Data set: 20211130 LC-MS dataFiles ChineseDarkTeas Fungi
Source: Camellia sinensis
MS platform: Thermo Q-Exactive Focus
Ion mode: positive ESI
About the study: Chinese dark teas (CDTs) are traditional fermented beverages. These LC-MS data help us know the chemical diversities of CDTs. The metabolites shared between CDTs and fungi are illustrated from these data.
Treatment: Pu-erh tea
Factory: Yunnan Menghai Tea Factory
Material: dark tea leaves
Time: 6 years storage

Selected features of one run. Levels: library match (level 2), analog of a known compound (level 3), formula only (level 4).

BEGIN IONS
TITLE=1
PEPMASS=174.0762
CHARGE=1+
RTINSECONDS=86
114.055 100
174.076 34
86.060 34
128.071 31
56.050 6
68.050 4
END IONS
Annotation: Ion C7H12NO4+, likely [M+H]+ of C7H11NO4; structure open. Estimated probability 0.95.
Candidates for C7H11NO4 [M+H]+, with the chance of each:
  O=C(O)CCN1CCC1C(=O)O (in silico), p=17%
  5-carboxymethylproline, O=C(O)CC1CCC(C(=O)O)N1, p=4%
  none of these, p=79%
Peaks:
  174.076 = C7H12NO4+ precursor
  128.071 = C6H10NO2+
  114.055 = C5H8NO2+
  86.060 = C4H8NO+
  68.050 = C4H6N+
  56.050 = C3H6N+

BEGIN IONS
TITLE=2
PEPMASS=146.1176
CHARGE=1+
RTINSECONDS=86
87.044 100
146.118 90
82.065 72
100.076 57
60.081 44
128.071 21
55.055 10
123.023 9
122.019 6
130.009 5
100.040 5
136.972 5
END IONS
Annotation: Composition C7H16NO2+; not identified further. Estimated probability 1.00.
Candidates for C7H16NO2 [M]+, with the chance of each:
  Acetylcholine, CC(=O)OCC[N+](C)(C)C, p=40%
  Deoxycarnitine, C[N+](C)(C)CCCC(=O)O, p=13%
  none of these, p=47%
Peaks:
  146.118 = C7H16NO2+ precursor
  100.076 = C5H10NO+
  87.044 = C4H7O2+
  82.065 = C5H8N+
  60.081 = C3H10N+
  55.055 = C4H7+

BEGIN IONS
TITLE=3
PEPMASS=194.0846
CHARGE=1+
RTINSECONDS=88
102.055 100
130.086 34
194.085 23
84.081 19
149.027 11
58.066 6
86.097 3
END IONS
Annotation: Composition C7H16NO3S+; not identified further. Likely class: Carboxylic acids and derivatives. Estimated probability 1.00.
Peaks:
  194.085 = C7H16NO3S+ precursor
  149.027 = C5H9O3S+
  130.086 = C6H12NO2+
  102.055 = C4H8NO2+
  84.081 = C5H10N+
  58.066 = C3H8N+

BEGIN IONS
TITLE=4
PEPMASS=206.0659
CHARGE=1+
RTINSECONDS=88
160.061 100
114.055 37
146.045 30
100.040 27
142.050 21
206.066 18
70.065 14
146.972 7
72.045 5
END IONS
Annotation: Ion C7H12NO6+, likely [M+H]+ of C7H11NO6; structure open. Likely class: Carboxylic acids and derivatives. Estimated probability 1.00.
Peaks:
  206.066 = C7H12NO6+ precursor
  160.061 = C6H10NO4+
  146.045 = C5H8NO4+
  142.050 = C6H8NO3+
  114.055 = C5H8NO2+
  100.040 = C4H6NO2+
  72.045 = C3H6NO+
  70.065 = C4H8N+

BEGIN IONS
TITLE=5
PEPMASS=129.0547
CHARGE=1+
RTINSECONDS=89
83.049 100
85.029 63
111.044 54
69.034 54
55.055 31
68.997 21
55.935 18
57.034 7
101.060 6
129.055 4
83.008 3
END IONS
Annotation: Composition C6H9O3+; not identified further. Possibly formed in the source. Estimated probability 1.00.
Peaks:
  129.055 = C6H9O3+ precursor
  111.044 = C6H7O2+
  101.060 = C5H9O2+
  85.029 = C4H5O2+
  83.049 = C5H7O+
  69.034 = C4H5O+
  68.997 = C3HO2+
  57.034 = C3H5O+
  55.055 = C4H7+

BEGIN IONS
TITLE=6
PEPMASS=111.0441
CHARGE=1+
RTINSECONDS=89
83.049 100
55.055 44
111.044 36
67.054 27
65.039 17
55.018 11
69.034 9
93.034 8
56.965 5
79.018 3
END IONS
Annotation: Composition C6H7O2+; not identified further. Possibly formed in the source. Estimated probability 1.00.
Peaks:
  111.044 = C6H7O2+ precursor
  93.034 = C6H5O+
  83.049 = C5H7O+
  69.034 = C4H5O+
  67.054 = C5H7+
  65.039 = C5H5+
  55.055 = C4H7+
  55.018 = C3H3O+

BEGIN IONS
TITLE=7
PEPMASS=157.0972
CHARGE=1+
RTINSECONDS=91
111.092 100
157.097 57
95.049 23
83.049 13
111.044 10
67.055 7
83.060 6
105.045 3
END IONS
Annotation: Ion C7H13N2O2+, likely [M+H]+ of C7H12N2O2; structure open. Estimated probability 0.96.
Peaks:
  157.097 = C7H13N2O2+ precursor
  111.092 = C6H11N2+
  111.044 = C6H7O2+
  95.049 = C6H7O+
  83.060 = C4H7N2+
  83.049 = C5H7O+
  67.055 = C5H7+

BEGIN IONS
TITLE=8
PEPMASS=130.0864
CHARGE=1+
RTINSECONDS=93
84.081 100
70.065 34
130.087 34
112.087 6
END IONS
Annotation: Composition C6H12NO2+; not identified further. Likely class: Carboxylic acids and derivatives. Estimated probability 1.00.
Peaks:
  130.087 = C6H12NO2+ precursor
  84.081 = C5H10N+
  70.065 = C4H8N+

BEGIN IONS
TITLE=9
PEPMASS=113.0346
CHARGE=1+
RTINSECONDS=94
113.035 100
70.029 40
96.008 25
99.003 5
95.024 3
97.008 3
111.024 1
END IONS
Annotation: Ion C4H5N2O2+, likely [M+H]+ of C4H4N2O2; structure open. Likely class: Diazines. Estimated probability 0.98.
Candidates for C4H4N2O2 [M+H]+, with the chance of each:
  Uracil, O=c1cc[nH]c(=O)[nH]1, p=42%
  none of these, p=58%
Peaks:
  113.035 = C4H5N2O2+ precursor
  96.008 = C4H2NO2+
  95.024 = C4H3N2O+
  70.029 = C3H4NO+

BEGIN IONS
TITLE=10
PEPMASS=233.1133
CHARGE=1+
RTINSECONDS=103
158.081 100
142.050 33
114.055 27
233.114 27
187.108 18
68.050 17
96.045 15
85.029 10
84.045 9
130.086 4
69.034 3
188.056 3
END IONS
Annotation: Ion C9H17N2O5+, likely [M+H]+ of C9H16N2O5; structure open. Likely class: Carboxylic acids and derivatives. Estimated probability 1.00.
Peaks:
  233.114 = C9H17N2O5+ precursor
  187.108 = C8H15N2O3+
  158.081 = C7H12NO3+
  142.050 = C6H8NO3+
  114.055 = C5H8NO2+
  96.045 = C5H6NO+
  85.029 = C4H5O2+
  84.045 = C4H6NO+
  68.050 = C4H6N+

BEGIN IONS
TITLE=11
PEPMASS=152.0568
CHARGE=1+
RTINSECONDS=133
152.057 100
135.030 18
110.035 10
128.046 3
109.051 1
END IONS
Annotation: Composition C5H6N5O+; not identified further. Likely class: Imidazopyrimidines. Estimated probability 1.00.
Peaks:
  152.057 = C5H6N5O+ precursor
  135.030 = C5H3N4O+
  110.035 = C4H4N3O+
  109.051 = C4H5N4+

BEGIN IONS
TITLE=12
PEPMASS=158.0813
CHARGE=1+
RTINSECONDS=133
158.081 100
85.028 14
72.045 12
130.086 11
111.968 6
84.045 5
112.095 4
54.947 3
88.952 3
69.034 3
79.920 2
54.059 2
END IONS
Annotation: Composition C7H12NO3+; not identified further. Possibly formed in the source. Estimated probability 0.99.
Peaks:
  158.081 = C7H12NO3+ precursor
  130.086 = C6H12NO2+
  85.028 = C4H5O2+
  84.045 = C4H6NO+
  72.045 = C3H6NO+
  69.034 = C4H5O+

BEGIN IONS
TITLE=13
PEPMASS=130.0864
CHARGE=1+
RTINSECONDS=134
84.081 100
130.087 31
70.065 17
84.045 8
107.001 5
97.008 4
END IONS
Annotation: Composition C6H12NO2+; not identified further. Likely class: Carboxylic acids and derivatives. Estimated probability 1.00.
Peaks:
  130.087 = C6H12NO2+ precursor
  84.081 = C5H10N+
  84.045 = C4H6NO+
  70.065 = C4H8N+

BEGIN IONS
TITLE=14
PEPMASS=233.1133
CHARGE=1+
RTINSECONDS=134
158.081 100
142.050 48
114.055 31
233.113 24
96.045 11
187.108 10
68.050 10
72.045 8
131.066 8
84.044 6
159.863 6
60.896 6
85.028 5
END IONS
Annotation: Ion C9H17N2O5+, likely [M+H]+ of C9H16N2O5; structure open. Likely class: Carboxylic acids and derivatives. Estimated probability 0.99.
Peaks:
  233.113 = C9H17N2O5+ precursor
  187.108 = C8H15N2O3+
  158.081 = C7H12NO3+
  142.050 = C6H8NO3+
  114.055 = C5H8NO2+
  96.045 = C5H6NO+
  85.028 = C4H5O2+
  84.044 = C4H6NO+
  72.045 = C3H6NO+
  68.050 = C4H6N+

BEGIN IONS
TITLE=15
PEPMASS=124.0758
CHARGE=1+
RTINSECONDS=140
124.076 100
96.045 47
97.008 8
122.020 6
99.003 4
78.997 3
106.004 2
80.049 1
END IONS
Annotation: Composition C7H10NO+; not identified further. Possibly formed in the source. Estimated probability 0.99.
Peaks:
  124.076 = C7H10NO+ precursor
  96.045 = C5H6NO+

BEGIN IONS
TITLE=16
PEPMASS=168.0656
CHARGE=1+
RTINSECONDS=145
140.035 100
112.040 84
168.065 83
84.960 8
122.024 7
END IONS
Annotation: Ion C8H10NO3+, likely [M+H]+ of C8H9NO3; structure open. Estimated probability 0.94.
Peaks:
  168.065 = C8H10NO3+ precursor
  140.035 = C6H6NO3+
  122.024 = C6H4NO2+
  112.040 = C5H6NO2+

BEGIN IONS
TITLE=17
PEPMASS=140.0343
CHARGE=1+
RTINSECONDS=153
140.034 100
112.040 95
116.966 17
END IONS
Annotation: Ion C6H6NO3+, likely [M+H]+ of C6H5NO3; structure open. Estimated probability 0.99.
Candidates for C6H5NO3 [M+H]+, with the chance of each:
  6-oxo-1H-pyridine-2-carboxylic acid, O=C(O)c1cccc(=O)[nH]1, p=6%
  5-Hydroxypicolinic acid, O=C(O)c1ccc(O)cn1, p=4%
  none of these, p=90%
Peaks:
  140.034 = C6H6NO3+ precursor
  112.040 = C5H6NO2+

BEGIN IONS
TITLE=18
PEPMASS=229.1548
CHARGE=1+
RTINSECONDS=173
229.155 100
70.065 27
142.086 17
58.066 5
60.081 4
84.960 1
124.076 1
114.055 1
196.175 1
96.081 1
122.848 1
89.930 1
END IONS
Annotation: Composition C11H21N2O3+; not identified further. Likely class: Carboxylic acids and derivatives. Estimated probability 0.99.
Candidates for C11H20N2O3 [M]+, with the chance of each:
  Tmap, CC(C(=O)N1CCCC1C(=O)[O-])[N+](C)(C)C, p=30%
  none of these, p=70%
Peaks:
  229.155 = C11H21N2O3+ precursor
  142.086 = C7H12NO2+
  124.076 = C7H10NO+
  114.055 = C5H8NO2+
  70.065 = C4H8N+
  60.081 = C3H10N+
  58.066 = C3H8N+

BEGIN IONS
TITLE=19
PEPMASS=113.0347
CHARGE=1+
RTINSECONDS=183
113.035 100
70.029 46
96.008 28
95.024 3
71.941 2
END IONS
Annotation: Ion C4H5N2O2+, likely [M+H]+ of C4H4N2O2; structure open. Likely class: Diazines. Estimated probability 1.00.
Candidates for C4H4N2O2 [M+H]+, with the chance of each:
  Uracil, O=c1cc[nH]c(=O)[nH]1, p=39%
  none of these, p=61%
Peaks:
  113.035 = C4H5N2O2+ precursor
  96.008 = C4H2NO2+
  95.024 = C4H3N2O+
  70.029 = C3H4NO+

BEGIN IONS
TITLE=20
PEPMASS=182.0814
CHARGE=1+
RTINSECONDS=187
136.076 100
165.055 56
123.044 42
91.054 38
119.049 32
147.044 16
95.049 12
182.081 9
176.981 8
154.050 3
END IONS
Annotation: C9H11NO3, seen as [M+H]+. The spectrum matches Tyrosine, NC(Cc1ccc(O)cc1)C(=O)O (MSI level 2). No standard was run, so an isomer is possible. Class: Carboxylic acids and derivatives.
Peaks:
  182.081 = C9H12NO3+ precursor
  165.055 = C9H9O3+
  147.044 = C9H7O2+
  136.076 = C8H10NO+
  123.044 = C7H7O2+
  119.049 = C8H7O+
  95.049 = C6H7O+
  91.054 = C7H7+

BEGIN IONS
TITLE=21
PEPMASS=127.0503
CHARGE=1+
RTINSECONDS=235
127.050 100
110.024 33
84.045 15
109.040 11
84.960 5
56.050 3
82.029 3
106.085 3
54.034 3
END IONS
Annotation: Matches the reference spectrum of Thymine. Formula C5H6N2O2, ion [M+H]+, structure n1cc(C)c(O)nc1O. Compound class: Organoheterocyclic compounds > Diazines.
Peaks:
  127.050 = C5H7N2O2+ precursor
  110.024 = C5H4NO2+
  109.040 = C5H5N2O+
  84.045 = C4H6NO+
  82.029 = C4H4NO+
  56.050 = C3H6N+
  54.034 = C3H4N+

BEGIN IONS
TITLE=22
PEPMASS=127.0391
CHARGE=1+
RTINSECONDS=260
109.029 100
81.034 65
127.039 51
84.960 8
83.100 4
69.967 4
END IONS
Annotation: Composition C6H7O3+; not identified further. Possibly formed in the source. Estimated probability 1.00.
Peaks:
  127.039 = C6H7O3+ precursor
  109.029 = C6H5O2+
  81.034 = C5H5O+

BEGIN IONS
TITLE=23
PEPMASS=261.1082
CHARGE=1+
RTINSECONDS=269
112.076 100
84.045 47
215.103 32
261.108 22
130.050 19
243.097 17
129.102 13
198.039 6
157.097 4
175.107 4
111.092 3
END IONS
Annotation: Ion C10H17N2O6+, likely [M+H]+ of C10H16N2O6; structure open. Likely class: Carboxylic acids and derivatives. Estimated probability 0.96.
Peaks:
  261.108 = C10H17N2O6+ precursor
  243.097 = C10H15N2O5+
  215.103 = C9H15N2O4+
  198.039 = C8H8NO5+
  130.050 = C5H8NO3+
  129.102 = C6H13N2O+
  112.076 = C6H10NO+
  84.045 = C4H6NO+

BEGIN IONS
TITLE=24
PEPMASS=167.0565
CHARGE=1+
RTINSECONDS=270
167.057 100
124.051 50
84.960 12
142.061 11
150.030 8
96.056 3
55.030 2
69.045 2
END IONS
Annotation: Ion C6H7N4O2+, likely [M+H]+ of C6H6N4O2; structure open. Likely class: Imidazopyrimidines. Estimated probability 0.99.
Candidates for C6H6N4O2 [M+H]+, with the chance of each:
  7-methylxanthine, Cn1cnc2nc(O)nc(O)c21, p=26%
  8-Methylxanthine, Cc1nc2[nH]c(=O)[nH]c(=O)c2[nH]1, p=9%
  9-Methylxanthine, Cn1cnc2c(=O)[nH]c(=O)[nH]c21, p=5%
  5-amino-3-methylimidazo[4,5-d][1,3]oxazin-7-one, Cn1cnc2c(=O)oc(N)nc21, p=3%
  none of these, p=57%
Peaks:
  167.057 = C6H7N4O2+ precursor
  150.030 = C6H4N3O2+
  124.051 = C5H6N3O+
  96.056 = C4H6N3+
  55.030 = C2H3N2+

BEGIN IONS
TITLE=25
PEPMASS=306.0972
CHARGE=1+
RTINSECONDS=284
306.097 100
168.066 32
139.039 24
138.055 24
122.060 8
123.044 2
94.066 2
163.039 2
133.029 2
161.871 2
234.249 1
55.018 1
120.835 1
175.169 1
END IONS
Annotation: Ion C15H16NO6+, likely [M+H]+ of C15H15NO6; structure open. Estimated probability 0.98.
Candidates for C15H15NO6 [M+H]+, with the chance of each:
  Nc1c(O)cc(C2Oc3cc(O)cc(O)c3CC2O)cc1O, p=15%
  Nc1cc(C2Oc3cc(O)cc(O)c3CC2O)cc(O)c1O (in silico), p=4%
  none of these, p=81%
Peaks:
  306.097 = C15H16NO6+ precursor
  168.066 = C8H10NO3+
  163.039 = C9H7O3+
  139.039 = C7H7O3+
  138.055 = C7H8NO2+
  133.029 = C8H5O2+
  123.044 = C7H7O2+
  122.060 = C7H8NO+
  94.066 = C6H8N+
  55.018 = C3H3O+

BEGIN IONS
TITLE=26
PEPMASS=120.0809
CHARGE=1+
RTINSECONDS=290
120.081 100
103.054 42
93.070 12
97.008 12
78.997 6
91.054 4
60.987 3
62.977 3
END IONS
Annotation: Composition C8H10N+; not identified further. Likely class: Organonitrogen compounds. Estimated probability 1.00.
Peaks:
  120.081 = C8H10N+ precursor
  103.054 = C8H7+
  93.070 = C7H9+
  91.054 = C7H7+

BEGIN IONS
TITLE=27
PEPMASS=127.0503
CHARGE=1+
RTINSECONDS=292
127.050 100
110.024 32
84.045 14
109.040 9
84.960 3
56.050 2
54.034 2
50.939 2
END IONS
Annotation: C5H6N2O2, seen as [M+H]+. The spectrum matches Thymine, Cc1cnc(O)nc1O (MSI level 2). Class: Organoheterocyclic compounds / Diazines.
Peaks:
  127.050 = C5H7N2O2+ precursor
  110.024 = C5H4NO2+
  109.040 = C5H5N2O+
  84.045 = C4H6NO+
  56.050 = C3H6N+
  54.034 = C3H4N+

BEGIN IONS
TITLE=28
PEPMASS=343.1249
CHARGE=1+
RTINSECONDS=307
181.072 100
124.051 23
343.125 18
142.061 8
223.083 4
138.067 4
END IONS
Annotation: Ion C13H19N4O7+, likely [M+H]+ of C13H18N4O7; structure open. Estimated probability 0.98.
Candidates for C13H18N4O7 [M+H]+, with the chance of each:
  Cn1c(=O)c2c(ncn2C2OC(CO)C(O)C(O)C2O)n(C)c1=O, p=9%
  Cn1c(=O)c2ncn(C3OC(C(O)CO)C(O)C3O)c2n(C)c1=O, p=5%
  Cn1cnc2c1c(=O)n(C1OC(CO)C(O)C(O)C1O)c(=O)n2C (in silico), p=4%
  none of these, p=82%
Peaks:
  343.125 = C13H19N4O7+ precursor
  223.083 = C9H11N4O3+
  181.072 = C7H9N4O2+
  142.061 = C5H8N3O2+
  138.067 = C6H8N3O+
  124.051 = C5H6N3O+

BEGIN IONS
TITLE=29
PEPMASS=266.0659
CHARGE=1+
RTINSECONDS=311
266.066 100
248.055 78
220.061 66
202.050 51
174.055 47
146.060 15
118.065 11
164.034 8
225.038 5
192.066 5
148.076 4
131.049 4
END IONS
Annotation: Ion C12H12NO6+, likely [M+H]+ of C12H11NO6; structure open. Estimated probability 0.81.
Peaks:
  266.066 = C12H12NO6+ precursor
  248.055 = C12H10NO5+
  220.061 = C11H10NO4+
  202.050 = C11H8NO3+
  192.066 = C10H10NO3+
  174.055 = C10H8NO2+
  164.034 = C8H6NO3+
  148.076 = C9H10NO+
  146.060 = C9H8NO+
  131.049 = C9H7O+
  118.065 = C8H8N+
